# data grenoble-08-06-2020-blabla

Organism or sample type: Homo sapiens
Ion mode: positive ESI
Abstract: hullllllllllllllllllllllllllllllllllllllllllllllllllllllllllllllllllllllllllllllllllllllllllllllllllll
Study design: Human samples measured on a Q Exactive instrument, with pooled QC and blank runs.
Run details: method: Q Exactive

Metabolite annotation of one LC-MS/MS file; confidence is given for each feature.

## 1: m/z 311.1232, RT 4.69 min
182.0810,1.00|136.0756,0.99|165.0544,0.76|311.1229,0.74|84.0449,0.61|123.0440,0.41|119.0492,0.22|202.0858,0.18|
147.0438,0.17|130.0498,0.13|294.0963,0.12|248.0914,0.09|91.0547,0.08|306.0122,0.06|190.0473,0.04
Level 2: Glutamyltyrosine | C14H18N2O6 | [M+H]+ | NC(CCC(O)=NC(Cc1ccc(O)cc1)C(=O)O)C(=O)O. Belongs to Organic acids and derivatives / Carboxylic acids and derivatives.
Assigned peaks: m/z 84.0449 C4H6NO+; m/z 91.0547 C7H7+ benzyl/tropylium; m/z 119.0492 C8H7O+; m/z 123.0440 C7H7O2+; m/z 130.0498 C5H8NO3+; m/z 136.0756 C8H10NO+ tyrosine immonium; m/z 147.0438 C9H7O2+; m/z 165.0544 C9H9O3+ (*C(Cc1ccc(O)cc1)C(=O)O); m/z 182.0810 C9H12NO3+; m/z 202.0858 C12H12NO2+; m/z 248.0914 C13H14NO4+ (CH5NO2 lost); m/z 311.1229 C14H19N2O6+ precursor

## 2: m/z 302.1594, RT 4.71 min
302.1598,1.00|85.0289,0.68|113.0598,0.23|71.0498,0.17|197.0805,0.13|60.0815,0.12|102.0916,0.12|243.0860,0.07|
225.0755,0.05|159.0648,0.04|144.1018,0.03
Level 3: CAR 7:2;O2 | C14H23NO6 | [M+H]+.
Assigned peaks: m/z 60.0815 C3H10N+; m/z 71.0498 C4H7O+; m/z 85.0289 C4H5O2+; m/z 102.0916 C5H12NO+; m/z 113.0598 C6H9O2+; m/z 144.1018 C7H14NO2+; m/z 159.0648 C7H11O4+; m/z 197.0805 C10H13O4+; m/z 225.0755 C11H13O5+ (C3H11NO lost); m/z 243.0860 C11H15O6+ (C3H9N lost); m/z 302.1598 C14H24NO6+ precursor

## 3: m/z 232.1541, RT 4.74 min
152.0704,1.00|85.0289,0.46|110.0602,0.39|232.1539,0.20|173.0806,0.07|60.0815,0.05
[M+H]+ of CAR 4:0, C11H21NO4 (rule-based lipid annotation).
Assigned peaks: m/z 60.0815 C3H10N+; m/z 85.0289 C4H5O2+; m/z 110.0602 C6H8NO+; m/z 152.0704 C8H10NO2+ (C3H12O2 lost); m/z 173.0806 C8H13O4+ (C3H9N lost); m/z 232.1539 C11H22NO4+ precursor
